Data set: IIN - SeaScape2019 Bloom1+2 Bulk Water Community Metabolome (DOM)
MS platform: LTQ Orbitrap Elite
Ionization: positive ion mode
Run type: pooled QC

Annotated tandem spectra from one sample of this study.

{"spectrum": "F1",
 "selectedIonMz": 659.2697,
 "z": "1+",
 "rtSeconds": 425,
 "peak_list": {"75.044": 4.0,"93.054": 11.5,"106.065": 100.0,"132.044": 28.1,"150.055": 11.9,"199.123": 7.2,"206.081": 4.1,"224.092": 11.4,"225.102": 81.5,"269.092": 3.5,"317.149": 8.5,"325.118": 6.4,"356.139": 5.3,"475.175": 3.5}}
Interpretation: C35H39N4O9+; most likely C35H38N4O9 as [M+H]+. No structure assigned.
Peak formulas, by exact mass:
  356.139 C22H18N3O2+
  325.118 C18H17N2O4+
  317.149 C17H21N2O4+
  225.102 C14H13N2O+
  224.092 C11H14NO4+
  206.081 C11H12NO3+
  199.123 C13H15N2+
  150.055 C8H8NO2+
  132.044 C8H6NO+
  106.065 C7H8N+
  93.054 C3H9O3+
  75.044 C3H7O2+
Candidates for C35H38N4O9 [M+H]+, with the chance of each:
  O=C(Nc1ccc(Cc2ccc(NC(=O)OCC(O)CO)cc2)cc1)Nc1ccc(Cc2ccc(NC(=O)OCC(O)CO)cc2)cc1 (in silico) 20%
  other 80%

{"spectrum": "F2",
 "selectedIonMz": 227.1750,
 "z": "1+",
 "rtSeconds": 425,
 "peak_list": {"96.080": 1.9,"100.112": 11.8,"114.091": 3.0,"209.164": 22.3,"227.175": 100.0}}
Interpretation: C12H23N2O2+; most likely C12H22N2O2 as [M+H]+. No structure assigned.
Peak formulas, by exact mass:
  227.175 precursor
  209.164 C12H21N2O+ (H2O lost)
  114.091 C6H12NO+
  100.112 C6H14N+
  96.080 C6H10N+
Candidates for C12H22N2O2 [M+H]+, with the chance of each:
  1,8-diazacyclotetradeca-7,14-diene-7,14-diol, OC1=NCCCCCC(O)=NCCCCC1 41%
  1,8-diazacyclotetradecane-2,7-dione, O=C1CCCCC(=O)NCCCCCCN1 11%
  6-(3,4,5,6-tetrahydro-2H-azepin-7-ylamino)hexanoic acid, O=C(O)CCCCCNC1=NCCCCC1 6%
  other 42%

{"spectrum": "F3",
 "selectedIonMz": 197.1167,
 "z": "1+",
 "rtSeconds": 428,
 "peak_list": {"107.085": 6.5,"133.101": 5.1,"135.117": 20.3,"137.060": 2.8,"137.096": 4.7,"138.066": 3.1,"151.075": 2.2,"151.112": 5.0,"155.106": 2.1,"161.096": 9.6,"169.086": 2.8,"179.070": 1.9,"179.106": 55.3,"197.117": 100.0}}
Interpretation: C11H16O3, seen as [M+H]+. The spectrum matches Loliolide, CC1(C)CC(O)CC2(C)OC(=O)C=C12 (MSI level 2).
Peak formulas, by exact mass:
  197.117 precursor
  179.106 C11H15O2+ (H2O lost)
  161.096 C11H13O+ (2 H2O lost)
  151.112 C10H15O+ (CH2O2 lost)
  151.075 C9H11O2+ (C2H6O lost)
  137.096 C9H13O+ (C2H4O2 lost)
  137.060 C8H9O2+ (C3H8O lost)
  135.117 C10H15+ (CH2O3 lost)
  133.101 C10H13+ (CH2O2 + H2O lost)
  107.085 C8H11+ (C3H6O3 lost)

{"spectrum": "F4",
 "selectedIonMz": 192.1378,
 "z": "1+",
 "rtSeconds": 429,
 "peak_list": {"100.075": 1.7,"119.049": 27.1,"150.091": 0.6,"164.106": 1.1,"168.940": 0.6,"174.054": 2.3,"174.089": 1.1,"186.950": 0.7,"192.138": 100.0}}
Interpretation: Ion formula C12H18NO+; adduct and structure open.
Peak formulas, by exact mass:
  192.138 precursor
  164.106 C10H14NO+ (C2H4 lost)
  119.049 C8H7O+ (C4H11N lost)
  100.075 C5H10NO+ (C7H8 lost)

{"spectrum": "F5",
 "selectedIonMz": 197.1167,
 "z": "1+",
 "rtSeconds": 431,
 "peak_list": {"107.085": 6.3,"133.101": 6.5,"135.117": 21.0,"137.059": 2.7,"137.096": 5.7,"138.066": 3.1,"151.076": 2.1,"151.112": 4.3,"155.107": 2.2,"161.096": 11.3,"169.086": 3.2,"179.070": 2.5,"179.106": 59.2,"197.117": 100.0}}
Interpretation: Putatively Loliolide (C11H16O3, [M+H]+): CC1(C)CC(O)CC2(C)OC(=O)C=C12.
Peak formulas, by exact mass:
  197.117 precursor
  179.106 C11H15O2+ (H2O lost)
  161.096 C11H13O+ (2 H2O lost)
  151.112 C10H15O+ (CH2O2 lost)
  151.076 C9H11O2+ (C2H6O lost)
  137.096 C9H13O+ (C2H4O2 lost)
  137.059 C8H9O2+ (C3H8O lost)
  135.117 C10H15+ (CH2O3 lost)
  133.101 C10H13+ (CH2O2 + H2O lost)
  107.085 C8H11+ (C3H6O3 lost)

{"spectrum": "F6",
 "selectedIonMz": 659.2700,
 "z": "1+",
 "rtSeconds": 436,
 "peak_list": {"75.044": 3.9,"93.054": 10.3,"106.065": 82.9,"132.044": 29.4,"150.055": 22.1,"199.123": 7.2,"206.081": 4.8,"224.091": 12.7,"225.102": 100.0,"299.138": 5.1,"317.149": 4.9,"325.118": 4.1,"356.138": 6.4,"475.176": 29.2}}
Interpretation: C35H39N4O9+; most likely C35H38N4O9 as [M+H]+. No structure assigned.
Peak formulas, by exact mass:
  475.176 C28H27O7+
  356.138 C22H18N3O2+
  325.118 C18H17N2O4+
  317.149 C17H21N2O4+
  299.138 C17H19N2O3+
  225.102 C14H13N2O+
  224.091 C11H14NO4+
  206.081 C11H12NO3+
  199.123 C13H15N2+
  150.055 C8H8NO2+
  132.044 C8H6NO+
  106.065 C7H8N+
  93.054 C3H9O3+
Candidates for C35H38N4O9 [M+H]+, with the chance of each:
  O=C(Nc1ccc(Cc2ccc(NC(=O)OCC(O)CO)cc2)cc1)Nc1ccc(Cc2ccc(NC(=O)OCC(O)CO)cc2)cc1 (in silico) 20%
  other 80%

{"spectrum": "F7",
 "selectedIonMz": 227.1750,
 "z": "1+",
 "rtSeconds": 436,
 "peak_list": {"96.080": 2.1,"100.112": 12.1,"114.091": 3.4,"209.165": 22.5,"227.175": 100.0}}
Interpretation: C12H23N2O2+; most likely C12H22N2O2 as [M+H]+. No structure assigned.
Peak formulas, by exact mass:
  227.175 precursor
  209.165 C12H21N2O+ (H2O lost)
  114.091 C6H12NO+
  100.112 C6H14N+
  96.080 C6H10N+
Candidates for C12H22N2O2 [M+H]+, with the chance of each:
  1,8-diazacyclotetradeca-7,14-diene-7,14-diol, OC1=NCCCCCC(O)=NCCCCC1 41%
  1,8-diazacyclotetradecane-2,7-dione, O=C1CCCCC(=O)NCCCCCCN1 11%
  6-(3,4,5,6-tetrahydro-2H-azepin-7-ylamino)hexanoic acid, O=C(O)CCCCCNC1=NCCCCC1 6%
  other 42%

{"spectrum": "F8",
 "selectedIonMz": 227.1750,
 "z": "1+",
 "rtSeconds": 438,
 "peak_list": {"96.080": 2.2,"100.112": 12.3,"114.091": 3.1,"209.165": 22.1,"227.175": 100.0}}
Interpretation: C12H23N2O2+; most likely C12H22N2O2 as [M+H]+. No structure assigned.
Peak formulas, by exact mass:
  227.175 precursor
  209.165 C12H21N2O+ (H2O lost)
  114.091 C6H12NO+
  100.112 C6H14N+
  96.080 C6H10N+
Candidates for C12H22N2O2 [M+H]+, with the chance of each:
  1,8-diazacyclotetradeca-7,14-diene-7,14-diol, OC1=NCCCCCC(O)=NCCCCC1 41%
  1,8-diazacyclotetradecane-2,7-dione, O=C1CCCCC(=O)NCCCCCCN1 11%
  6-(3,4,5,6-tetrahydro-2H-azepin-7-ylamino)hexanoic acid, O=C(O)CCCCCNC1=NCCCCC1 6%
  other 42%

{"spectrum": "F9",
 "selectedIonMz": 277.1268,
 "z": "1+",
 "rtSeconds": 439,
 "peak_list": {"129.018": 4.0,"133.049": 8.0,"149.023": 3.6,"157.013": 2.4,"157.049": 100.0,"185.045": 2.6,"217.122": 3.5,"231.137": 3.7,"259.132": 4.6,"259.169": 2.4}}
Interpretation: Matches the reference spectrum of Triethyl citrate. Formula C12H20O7, ion [M+H]+, structure CCOC(=O)CC(O)(CC(=O)OCC)C(=O)OCC.
Peak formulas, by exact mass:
  157.049 C7H9O4+
  133.049 C5H9O4+
  129.018 C5H5O4+

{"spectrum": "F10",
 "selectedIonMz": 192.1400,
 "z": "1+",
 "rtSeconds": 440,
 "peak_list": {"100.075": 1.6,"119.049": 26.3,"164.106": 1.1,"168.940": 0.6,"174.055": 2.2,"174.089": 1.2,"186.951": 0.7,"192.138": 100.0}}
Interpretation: Unassigned.

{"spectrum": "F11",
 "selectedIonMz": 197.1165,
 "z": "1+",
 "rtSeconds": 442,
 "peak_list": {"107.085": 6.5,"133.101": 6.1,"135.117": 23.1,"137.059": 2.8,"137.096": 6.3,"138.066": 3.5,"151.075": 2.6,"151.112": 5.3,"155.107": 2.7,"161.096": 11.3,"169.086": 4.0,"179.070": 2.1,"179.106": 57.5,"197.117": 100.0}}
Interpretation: Formula C11H16O3, ion [M+H]+. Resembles Loliolide (CC1(C)CC(O)CC2(C)OC(=O)C=C12) but not peak for peak; possibly an isomer.
Peak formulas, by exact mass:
  197.117 precursor
  179.106 C11H15O2+ (H2O lost)
  161.096 C11H13O+ (2 H2O lost)
  151.112 C10H15O+ (CH2O2 lost)
  151.075 C9H11O2+ (C2H6O lost)
  137.096 C9H13O+ (C2H4O2 lost)
  137.059 C8H9O2+ (C3H8O lost)
  135.117 C10H15+ (CH2O3 lost)
  133.101 C10H13+ (CH2O2 + H2O lost)
  107.085 C8H11+ (C3H6O3 lost)

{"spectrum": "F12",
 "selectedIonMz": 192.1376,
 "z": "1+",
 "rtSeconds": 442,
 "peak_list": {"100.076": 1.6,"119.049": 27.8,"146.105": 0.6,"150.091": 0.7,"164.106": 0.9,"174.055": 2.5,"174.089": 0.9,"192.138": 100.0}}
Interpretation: Ion formula C12H18NO+; adduct and structure open.
Peak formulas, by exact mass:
  192.138 precursor
  119.049 C8H7O+ (C4H11N lost)
  100.076 C5H10NO+ (C7H8 lost)

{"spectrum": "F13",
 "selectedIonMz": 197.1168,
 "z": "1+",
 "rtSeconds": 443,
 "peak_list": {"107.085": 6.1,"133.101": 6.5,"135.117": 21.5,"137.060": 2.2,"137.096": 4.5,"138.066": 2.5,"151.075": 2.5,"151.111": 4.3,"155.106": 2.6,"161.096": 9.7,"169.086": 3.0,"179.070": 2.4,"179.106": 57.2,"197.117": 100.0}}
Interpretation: [M+H]+, C11H16O3, CC1(C)CC(O)CC2(C)OC(=O)C=C12, Loliolide [level 2].
Peak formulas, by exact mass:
  197.117 precursor
  179.106 C11H15O2+ (H2O lost)
  161.096 C11H13O+ (2 H2O lost)
  151.111 C10H15O+ (CH2O2 lost)
  151.075 C9H11O2+ (C2H6O lost)
  137.096 C9H13O+ (C2H4O2 lost)
  137.060 C8H9O2+ (C3H8O lost)
  135.117 C10H15+ (CH2O3 lost)
  133.101 C10H13+ (CH2O2 + H2O lost)
  107.085 C8H11+ (C3H6O3 lost)

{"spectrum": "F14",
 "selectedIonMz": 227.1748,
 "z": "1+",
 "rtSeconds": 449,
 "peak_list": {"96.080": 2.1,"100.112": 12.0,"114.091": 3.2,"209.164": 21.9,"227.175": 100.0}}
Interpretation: C12H23N2O2+; most likely C12H22N2O2 as [M+H]+. No structure assigned.
Peak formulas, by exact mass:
  227.175 precursor
  209.164 C12H21N2O+ (H2O lost)
  114.091 C6H12NO+
  100.112 C6H14N+
  96.080 C6H10N+
Candidates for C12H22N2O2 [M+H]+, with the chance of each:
  1,8-diazacyclotetradeca-7,14-diene-7,14-diol, OC1=NCCCCCC(O)=NCCCCC1 41%
  1,8-diazacyclotetradecane-2,7-dione, O=C1CCCCC(=O)NCCCCCCN1 11%
  6-(3,4,5,6-tetrahydro-2H-azepin-7-ylamino)hexanoic acid, O=C(O)CCCCCNC1=NCCCCC1 6%
  other 42%

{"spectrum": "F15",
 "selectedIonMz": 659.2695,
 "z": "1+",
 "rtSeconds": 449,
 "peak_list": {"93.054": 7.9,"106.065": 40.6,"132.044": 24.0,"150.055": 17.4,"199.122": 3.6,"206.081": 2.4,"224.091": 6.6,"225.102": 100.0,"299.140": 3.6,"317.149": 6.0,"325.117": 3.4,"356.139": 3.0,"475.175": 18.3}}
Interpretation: C35H39N4O9+; most likely C35H38N4O9 as [M+H]+. No structure assigned. Class: Benzene and substituted derivatives.
Peak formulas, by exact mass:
  475.175 C28H27O7+
  317.149 C17H21N2O4+
  225.102 C14H13N2O+
  224.091 C11H14NO4+
  150.055 C8H8NO2+
  132.044 C8H6NO+
  106.065 C7H8N+
  93.054 C3H9O3+
Candidates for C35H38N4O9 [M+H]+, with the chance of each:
  O=C(Nc1ccc(Cc2ccc(NC(=O)OCC(O)CO)cc2)cc1)Nc1ccc(Cc2ccc(NC(=O)OCC(O)CO)cc2)cc1 (in silico) 20%
  other 80%

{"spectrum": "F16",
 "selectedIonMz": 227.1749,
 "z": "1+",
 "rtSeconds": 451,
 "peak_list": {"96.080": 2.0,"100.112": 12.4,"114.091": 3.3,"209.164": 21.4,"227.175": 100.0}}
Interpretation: C12H23N2O2+; most likely C12H22N2O2 as [M+H]+. No structure assigned.
Peak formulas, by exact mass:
  227.175 precursor
  209.164 C12H21N2O+ (H2O lost)
  114.091 C6H12NO+
  100.112 C6H14N+
  96.080 C6H10N+
Candidates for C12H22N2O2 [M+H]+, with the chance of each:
  1,8-diazacyclotetradeca-7,14-diene-7,14-diol, OC1=NCCCCCC(O)=NCCCCC1 41%
  1,8-diazacyclotetradecane-2,7-dione, O=C1CCCCC(=O)NCCCCCCN1 11%
  6-(3,4,5,6-tetrahydro-2H-azepin-7-ylamino)hexanoic acid, O=C(O)CCCCCNC1=NCCCCC1 6%
  other 42%

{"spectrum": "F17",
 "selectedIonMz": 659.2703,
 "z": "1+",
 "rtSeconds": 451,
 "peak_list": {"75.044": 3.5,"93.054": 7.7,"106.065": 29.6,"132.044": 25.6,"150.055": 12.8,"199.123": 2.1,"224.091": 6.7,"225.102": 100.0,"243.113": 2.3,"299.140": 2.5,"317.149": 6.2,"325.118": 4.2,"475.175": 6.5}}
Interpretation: C35H39N4O9+; most likely C35H38N4O9 as [M+H]+. No structure assigned.
Peak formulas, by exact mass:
  475.175 C28H27O7+
  325.118 C18H17N2O4+
  317.149 C17H21N2O4+
  225.102 C14H13N2O+
  224.091 C11H14NO4+
  150.055 C8H8NO2+
  132.044 C8H6NO+
  106.065 C7H8N+
  93.054 C3H9O3+
Candidates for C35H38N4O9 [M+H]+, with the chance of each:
  O=C(Nc1ccc(Cc2ccc(NC(=O)OCC(O)CO)cc2)cc1)Nc1ccc(Cc2ccc(NC(=O)OCC(O)CO)cc2)cc1 (in silico) 20%
  other 80%

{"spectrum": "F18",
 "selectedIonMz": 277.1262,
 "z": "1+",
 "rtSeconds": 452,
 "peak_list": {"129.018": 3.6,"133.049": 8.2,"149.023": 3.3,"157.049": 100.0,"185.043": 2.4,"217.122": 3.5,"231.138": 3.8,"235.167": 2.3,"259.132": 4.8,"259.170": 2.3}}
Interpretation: Putatively Triethyl citrate (C12H20O7, [M+H]+): CCOC(=O)CC(O)(CC(=O)OCC)C(=O)OCC.
Peak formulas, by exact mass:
  157.049 C7H9O4+
  133.049 C5H9O4+
  129.018 C5H5O4+

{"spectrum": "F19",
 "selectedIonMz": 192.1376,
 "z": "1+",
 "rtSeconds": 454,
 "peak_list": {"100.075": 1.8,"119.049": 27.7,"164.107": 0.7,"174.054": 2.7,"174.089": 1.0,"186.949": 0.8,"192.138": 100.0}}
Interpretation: Ion formula C12H18NO+; adduct and structure open.
Peak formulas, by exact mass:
  192.138 precursor
  119.049 C8H7O+ (C4H11N lost)
  100.075 C5H10NO+ (C7H8 lost)

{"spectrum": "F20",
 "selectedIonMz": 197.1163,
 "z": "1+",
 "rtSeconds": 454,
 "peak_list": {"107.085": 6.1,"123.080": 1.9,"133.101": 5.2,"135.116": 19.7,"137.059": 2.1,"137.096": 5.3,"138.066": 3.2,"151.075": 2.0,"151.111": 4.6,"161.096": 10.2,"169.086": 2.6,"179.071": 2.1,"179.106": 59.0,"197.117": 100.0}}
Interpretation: Tentative: Loliolide (C11H16O3, [M+H]+), CC1(C)CC(O)CC2(C)OC(=O)C=C12, or a close isomer.
Peak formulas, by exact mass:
  197.117 precursor
  179.106 C11H15O2+ (H2O lost)
  161.096 C11H13O+ (2 H2O lost)
  151.111 C10H15O+ (CH2O2 lost)
  151.075 C9H11O2+ (C2H6O lost)
  137.096 C9H13O+ (C2H4O2 lost)
  137.059 C8H9O2+ (C3H8O lost)
  135.116 C10H15+ (CH2O3 lost)
  133.101 C10H13+ (CH2O2 + H2O lost)
  123.080 C8H11O+ (C3H6O2 lost)
  107.085 C8H11+ (C3H6O3 lost)

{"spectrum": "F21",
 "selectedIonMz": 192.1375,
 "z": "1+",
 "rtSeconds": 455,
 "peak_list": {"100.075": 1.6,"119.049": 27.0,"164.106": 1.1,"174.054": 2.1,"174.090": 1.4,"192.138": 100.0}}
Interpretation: Ion formula C12H18NO+; adduct and structure open.
Peak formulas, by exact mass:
  192.138 precursor
  164.106 C10H14NO+ (C2H4 lost)
  119.049 C8H7O+ (C4H11N lost)
  100.075 C5H10NO+ (C7H8 lost)

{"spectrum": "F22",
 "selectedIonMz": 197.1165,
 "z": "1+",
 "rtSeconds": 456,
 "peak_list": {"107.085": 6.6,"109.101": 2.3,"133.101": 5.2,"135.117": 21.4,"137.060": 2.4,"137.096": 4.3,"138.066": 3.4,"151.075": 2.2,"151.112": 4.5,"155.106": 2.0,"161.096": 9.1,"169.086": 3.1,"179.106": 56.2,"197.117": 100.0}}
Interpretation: [M+H]+, C11H16O3, CC1(C)CC(O)CC2(C)OC(=O)C=C12, Loliolide [level 2].
Peak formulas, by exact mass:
  197.117 precursor
  179.106 C11H15O2+ (H2O lost)
  161.096 C11H13O+ (2 H2O lost)
  151.112 C10H15O+ (CH2O2 lost)
  151.075 C9H11O2+ (C2H6O lost)
  137.096 C9H13O+ (C2H4O2 lost)
  137.060 C8H9O2+ (C3H8O lost)
  135.117 C10H15+ (CH2O3 lost)
  133.101 C10H13+ (CH2O2 + H2O lost)
  109.101 C8H13+ (C3H4O3 lost)
  107.085 C8H11+ (C3H6O3 lost)

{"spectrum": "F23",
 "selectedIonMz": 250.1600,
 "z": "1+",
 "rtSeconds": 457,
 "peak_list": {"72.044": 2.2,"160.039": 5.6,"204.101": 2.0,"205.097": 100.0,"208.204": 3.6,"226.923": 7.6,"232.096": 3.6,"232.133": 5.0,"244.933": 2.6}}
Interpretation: Unassigned.

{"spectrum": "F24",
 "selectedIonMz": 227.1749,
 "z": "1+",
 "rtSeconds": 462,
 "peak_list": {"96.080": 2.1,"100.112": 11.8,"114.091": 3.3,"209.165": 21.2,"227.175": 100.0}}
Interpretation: C12H23N2O2+; most likely C12H22N2O2 as [M+H]+. No structure assigned.
Peak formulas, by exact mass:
  227.175 precursor
  209.165 C12H21N2O+ (H2O lost)
  114.091 C6H12NO+
  100.112 C6H14N+
  96.080 C6H10N+
Candidates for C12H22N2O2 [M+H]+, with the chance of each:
  1,8-diazacyclotetradeca-7,14-diene-7,14-diol, OC1=NCCCCCC(O)=NCCCCC1 41%
  1,8-diazacyclotetradecane-2,7-dione, O=C1CCCCC(=O)NCCCCCCN1 11%
  6-(3,4,5,6-tetrahydro-2H-azepin-7-ylamino)hexanoic acid, O=C(O)CCCCCNC1=NCCCCC1 6%
  other 42%

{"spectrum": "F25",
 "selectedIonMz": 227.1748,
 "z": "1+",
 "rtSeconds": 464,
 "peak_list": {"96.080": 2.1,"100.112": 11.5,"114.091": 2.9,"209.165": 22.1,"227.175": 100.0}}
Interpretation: C12H23N2O2+; most likely C12H22N2O2 as [M+H]+. No structure assigned.
Peak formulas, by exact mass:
  227.175 precursor
  209.165 C12H21N2O+ (H2O lost)
  114.091 C6H12NO+
  100.112 C6H14N+
  96.080 C6H10N+
Candidates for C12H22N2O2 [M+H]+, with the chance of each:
  1,8-diazacyclotetradeca-7,14-diene-7,14-diol, OC1=NCCCCCC(O)=NCCCCC1 41%
  1,8-diazacyclotetradecane-2,7-dione, O=C1CCCCC(=O)NCCCCCCN1 11%
  6-(3,4,5,6-tetrahydro-2H-azepin-7-ylamino)hexanoic acid, O=C(O)CCCCCNC1=NCCCCC1 6%
  other 42%

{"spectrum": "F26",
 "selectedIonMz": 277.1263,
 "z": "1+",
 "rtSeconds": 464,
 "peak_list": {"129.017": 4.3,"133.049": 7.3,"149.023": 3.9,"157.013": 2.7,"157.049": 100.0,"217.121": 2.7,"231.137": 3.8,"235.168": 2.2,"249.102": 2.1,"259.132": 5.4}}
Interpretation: Neutral formula C12H20O7 ([M+H]+); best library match Triethyl citrate, SMILES CCOC(=O)CC(O)(CC(=O)OCC)C(=O)OCC.
Peak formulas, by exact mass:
  157.049 C7H9O4+
  133.049 C5H9O4+
  129.017 C5H5O4+

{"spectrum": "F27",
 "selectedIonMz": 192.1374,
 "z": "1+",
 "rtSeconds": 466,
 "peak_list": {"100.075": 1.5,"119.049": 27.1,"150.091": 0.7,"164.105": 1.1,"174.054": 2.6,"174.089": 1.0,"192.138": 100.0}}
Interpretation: Ion formula C12H18NO+; adduct and structure open. Class: Benzene and substituted derivatives.
Peak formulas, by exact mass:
  192.138 precursor
  119.049 C8H7O+ (C4H11N lost)
  100.075 C5H10NO+ (C7H8 lost)

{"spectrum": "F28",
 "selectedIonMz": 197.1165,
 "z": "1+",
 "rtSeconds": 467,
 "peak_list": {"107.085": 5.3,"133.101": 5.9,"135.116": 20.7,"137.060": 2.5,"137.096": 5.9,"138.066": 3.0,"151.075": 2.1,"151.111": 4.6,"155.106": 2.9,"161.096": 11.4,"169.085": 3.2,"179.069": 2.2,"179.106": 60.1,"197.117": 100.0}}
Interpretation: Loliolide, C11H16O3, [M+H]+, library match (level 2). SMILES CC1(C)CC(O)CC2(C)OC(=O)C=C12.
Peak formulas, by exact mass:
  197.117 precursor
  179.106 C11H15O2+ (H2O lost)
  161.096 C11H13O+ (2 H2O lost)
  151.111 C10H15O+ (CH2O2 lost)
  151.075 C9H11O2+ (C2H6O lost)
  137.096 C9H13O+ (C2H4O2 lost)
  137.060 C8H9O2+ (C3H8O lost)
  135.116 C10H15+ (CH2O3 lost)
  133.101 C10H13+ (CH2O2 + H2O lost)
  107.085 C8H11+ (C3H6O3 lost)

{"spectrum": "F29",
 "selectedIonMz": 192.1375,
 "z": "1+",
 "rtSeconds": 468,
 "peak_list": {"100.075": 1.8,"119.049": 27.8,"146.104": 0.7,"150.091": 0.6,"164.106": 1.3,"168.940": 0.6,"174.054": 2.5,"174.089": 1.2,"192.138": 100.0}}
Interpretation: Ion formula C12H18NO+; adduct and structure open. Class: Benzene and substituted derivatives.
Peak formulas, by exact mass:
  192.138 precursor
  164.106 C10H14NO+ (C2H4 lost)
  119.049 C8H7O+ (C4H11N lost)
  100.075 C5H10NO+ (C7H8 lost)

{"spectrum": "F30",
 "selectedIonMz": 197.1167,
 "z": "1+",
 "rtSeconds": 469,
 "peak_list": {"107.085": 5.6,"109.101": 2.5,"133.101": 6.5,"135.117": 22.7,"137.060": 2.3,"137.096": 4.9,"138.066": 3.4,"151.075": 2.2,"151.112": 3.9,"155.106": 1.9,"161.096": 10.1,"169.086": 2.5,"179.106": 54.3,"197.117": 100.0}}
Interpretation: Formula C11H16O3, ion [M+H]+. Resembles Loliolide (CC1(C)CC(O)CC2(C)OC(=O)C=C12) but not peak for peak; possibly an isomer.
Peak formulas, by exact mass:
  197.117 precursor
  179.106 C11H15O2+ (H2O lost)
  161.096 C11H13O+ (2 H2O lost)
  151.112 C10H15O+ (CH2O2 lost)
  151.075 C9H11O2+ (C2H6O lost)
  137.096 C9H13O+ (C2H4O2 lost)
  137.060 C8H9O2+ (C3H8O lost)
  135.117 C10H15+ (CH2O3 lost)
  133.101 C10H13+ (CH2O2 + H2O lost)
  109.101 C8H13+ (C3H4O3 lost)
  107.085 C8H11+ (C3H6O3 lost)
